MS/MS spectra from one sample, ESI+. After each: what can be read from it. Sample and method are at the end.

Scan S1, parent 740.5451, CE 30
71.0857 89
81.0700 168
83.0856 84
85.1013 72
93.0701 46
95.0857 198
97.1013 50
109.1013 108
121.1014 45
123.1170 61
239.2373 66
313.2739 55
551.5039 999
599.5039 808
Ion formula C38H79NO10P+; adduct and structure open. Class: Glycerophospholipids. This ion alone may not settle the call. tR 4.8 min.
Assigned peaks: 71.0857: C5H11+; 81.0700: C6H9+; 83.0856: C6H11+; 85.1013: C6H13+; 93.0701: C7H9+; 95.0857: C7H11+; 97.1013: C7H13+; 109.1013: C8H13+; 121.1014: C9H13+; 123.1170: C9H15+; 239.2373: C16H31O+; 313.2739: C19H37O3+; 551.5039: C35H67O4+ (C3H12NO6P lost)

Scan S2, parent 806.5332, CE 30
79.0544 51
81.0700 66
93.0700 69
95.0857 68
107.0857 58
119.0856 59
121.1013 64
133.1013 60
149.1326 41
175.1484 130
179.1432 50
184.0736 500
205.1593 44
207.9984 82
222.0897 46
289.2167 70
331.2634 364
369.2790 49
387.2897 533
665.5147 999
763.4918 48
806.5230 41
Ion formula C43H78NNaO9P+; adduct and structure open. Class: Glycerophospholipids. This ion alone may not settle the call. tR 4.1 min.
Assigned peaks: 79.0544: C6H7+; 81.0700: C6H9+; 93.0700: C7H9+; 95.0857: C7H11+; 107.0857: C8H11+; 119.0856: C9H11+; 121.1013: C9H13+; 133.1013: C10H13+; 149.1326: C11H17+; 175.1484: C13H19+; 179.1432: C12H19O+; 205.1593: C14H21O+; 207.9984: C3H8NNaO6P+; 289.2167: C19H29O2+; 331.2634: C22H35O2+; 369.2790: C25H37O2+; 387.2897: C25H39O3+; 763.4918: C41H73NaO9P+ (C2H5N lost); 806.5230: precursor

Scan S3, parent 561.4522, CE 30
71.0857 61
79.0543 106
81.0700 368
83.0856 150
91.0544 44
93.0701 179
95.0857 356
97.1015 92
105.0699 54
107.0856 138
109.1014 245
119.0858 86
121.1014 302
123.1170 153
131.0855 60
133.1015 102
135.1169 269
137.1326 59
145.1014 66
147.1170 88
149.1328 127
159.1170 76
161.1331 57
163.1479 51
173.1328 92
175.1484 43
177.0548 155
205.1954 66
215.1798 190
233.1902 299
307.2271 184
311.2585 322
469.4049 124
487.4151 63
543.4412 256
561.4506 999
Ion formula C35H61O5+; adduct and structure open. Class: Glycerolipids. tR 4.1 min.
Assigned peaks: 71.0857: C5H11+; 79.0543: C6H7+; 81.0700: C6H9+; 83.0856: C6H11+; 91.0544: C7H7+; 93.0701: C7H9+; 95.0857: C7H11+; 97.1015: C7H13+; 105.0699: C8H9+; 107.0856: C8H11+; 109.1014: C8H13+; 119.0858: C9H11+; 121.1014: C9H13+; 123.1170: C9H15+; 131.0855: C10H11+; 133.1015: C10H13+; 135.1169: C10H15+; 137.1326: C10H17+; 145.1014: C11H13+; 147.1170: C11H15+; 149.1328: C11H17+; 159.1170: C12H15+; 161.1331: C12H17+; 163.1479: C12H19+; 173.1328: C13H17+; 175.1484: C13H19+; 177.0548: C10H9O3+; 205.1954: C15H25+; 215.1798: C16H23+; 233.1902: C16H25O+; 307.2271: C19H31O3+; 311.2585: C19H35O3+; 469.4049: C32H53O2+ (C3H8O3 lost); 487.4151: C32H55O3+ (C3H6O2 lost); 543.4412: C35H59O4+ (H2O lost); 561.4506: precursor

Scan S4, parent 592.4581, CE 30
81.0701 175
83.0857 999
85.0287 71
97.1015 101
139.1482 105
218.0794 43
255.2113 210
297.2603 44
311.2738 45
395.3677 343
Ion formula C35H62NO6+; adduct and structure open. tR 3.8 min.
Assigned peaks: 81.0701: C6H9+; 83.0857: C6H11+; 85.0287: C4H5O2+; 97.1015: C7H13+; 139.1482: C10H19+; 255.2113: C19H27+; 311.2738: C23H35+; 395.3677: C29H47+ (C6H15NO6 lost)

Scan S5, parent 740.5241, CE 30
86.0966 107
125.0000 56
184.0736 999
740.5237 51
C41H75NO8P+; most likely C41H74NO8P as [M+H]+. No structure assigned. Class: Glycerophospholipids. tR 4.0 min.
Assigned peaks: 86.0966: C5H12N+; 125.0000: C2H6O4P+; 184.0736: C5H15NO4P+; 740.5237: precursor

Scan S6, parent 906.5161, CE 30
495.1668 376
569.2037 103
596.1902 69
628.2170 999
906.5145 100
Unknown. tR 5.3 min.

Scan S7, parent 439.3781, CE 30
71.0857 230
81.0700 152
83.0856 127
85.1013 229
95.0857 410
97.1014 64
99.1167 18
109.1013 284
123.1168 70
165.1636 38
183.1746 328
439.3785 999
Ion formula C27H51O4+; adduct and structure open. Class: Glycerolipids. tR 4.2 min.
Assigned peaks: 71.0857: C5H11+; 81.0700: C6H9+; 83.0856: C6H11+; 85.1013: C6H13+; 95.0857: C7H11+; 97.1014: C7H13+; 99.1167: C7H15+; 109.1013: C8H13+; 123.1168: C9H15+; 165.1636: C12H21+; 183.1746: C12H23O+; 439.3785: precursor

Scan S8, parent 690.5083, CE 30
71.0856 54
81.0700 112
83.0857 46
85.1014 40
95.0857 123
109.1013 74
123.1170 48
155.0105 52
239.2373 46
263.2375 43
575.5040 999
Ion formula C37H73NO8P+; adduct and structure open. tR 4.8 min.
Assigned peaks: 71.0856: C5H11+; 81.0700: C6H9+; 83.0857: C6H11+; 85.1014: C6H13+; 95.0857: C7H11+; 109.1013: C8H13+; 123.1170: C9H15+; 155.0105: C3H8O5P+; 239.2373: C16H31O+; 263.2375: C18H31O+

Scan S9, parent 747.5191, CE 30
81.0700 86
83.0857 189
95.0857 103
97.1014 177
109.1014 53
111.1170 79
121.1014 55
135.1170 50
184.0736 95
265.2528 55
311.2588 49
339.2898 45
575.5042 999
Best ion formula, uncertain: C40H76O10P+. tR 4.7 min.
Assigned peaks: 81.0700: C6H9+; 83.0857: C6H11+; 95.0857: C7H11+; 97.1014: C7H13+; 109.1014: C8H13+; 111.1170: C8H15+; 121.1014: C9H13+; 135.1170: C10H15+; 265.2528: C18H33O+; 311.2588: C19H35O3+; 339.2898: C21H39O3+; 575.5042: C37H67O4+ (C3H9O6P lost)

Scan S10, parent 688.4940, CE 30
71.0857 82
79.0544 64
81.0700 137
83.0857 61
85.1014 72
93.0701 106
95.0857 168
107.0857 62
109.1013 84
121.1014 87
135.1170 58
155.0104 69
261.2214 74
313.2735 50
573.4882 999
Ion formula C37H71NO8P+; adduct and structure open. Class: Glycerophospholipids. tR 4.4 min.
Assigned peaks: 71.0857: C5H11+; 79.0544: C6H7+; 81.0700: C6H9+; 83.0857: C6H11+; 85.1014: C6H13+; 93.0701: C7H9+; 95.0857: C7H11+; 107.0857: C8H11+; 109.1013: C8H13+; 121.1014: C9H13+; 135.1170: C10H15+; 155.0104: C3H8O5P+; 261.2214: C18H29O+; 313.2735: C19H37O3+

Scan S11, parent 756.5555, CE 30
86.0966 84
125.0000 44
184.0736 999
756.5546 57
C42H79NO8P+; most likely C42H78NO8P as [M+H]+. No structure assigned. Class: Glycerophospholipids. tR 4.6 min.
Assigned peaks: 86.0966: C5H12N+; 125.0000: C2H6O4P+; 184.0736: C5H15NO4P+; 756.5546: precursor

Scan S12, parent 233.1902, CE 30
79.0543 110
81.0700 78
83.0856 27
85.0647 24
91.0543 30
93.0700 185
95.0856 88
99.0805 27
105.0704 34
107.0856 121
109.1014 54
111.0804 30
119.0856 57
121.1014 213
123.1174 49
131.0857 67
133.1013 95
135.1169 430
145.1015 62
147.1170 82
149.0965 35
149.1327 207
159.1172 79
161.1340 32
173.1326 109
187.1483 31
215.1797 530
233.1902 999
Ion formula C16H25O+; adduct and structure open. tR 3.9 min.
Assigned peaks: 79.0543: C6H7+ (C10H18O lost); 81.0700: C6H9+ (C10H16O lost); 83.0856: C6H11+ (C10H14O lost); 85.0647: C5H9O+ (C11H16 lost); 91.0543: C7H7+ (C9H18O lost); 93.0700: C7H9+ (C9H16O lost); 95.0856: C7H11+ (C9H14O lost); 99.0805: C6H11O+ (C10H14 lost); 105.0704: C8H9+ (C8H16O lost); 107.0856: C8H11+ (C8H14O lost); 109.1014: C8H13+ (C8H12O lost); 111.0804: C7H11O+ (C9H14 lost); 119.0856: C9H11+ (C7H14O lost); 121.1014: C9H13+ (C7H12O lost); 123.1174: C9H15+ (C7H10O lost); 131.0857: C10H11+ (C6H14O lost); 133.1013: C10H13+ (C6H12O lost); 135.1169: C10H15+ (C6H10O lost); 145.1015: C11H13+ (C5H12O lost); 147.1170: C11H15+ (C5H10O lost); 149.0965: C10H13O+ (C6H12 lost); 149.1327: C11H17+ (C5H8O lost); 159.1172: C12H15+ (C4H10O lost); 173.1326: C13H17+ (C3H8O lost); 187.1483: C14H19+ (C2H6O lost); 215.1797: C16H23+ (H2O lost); 233.1902: precursor

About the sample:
Species: Arabidopsis thaliana
Mass spectrometer: Thermo Q Exactive HF hybrid Orbitrap
Material: plant tissue
Method: lipidomics, CSH C18, positive mode
Project: Arabidopsis Nit1 knockout metabolomics
Repository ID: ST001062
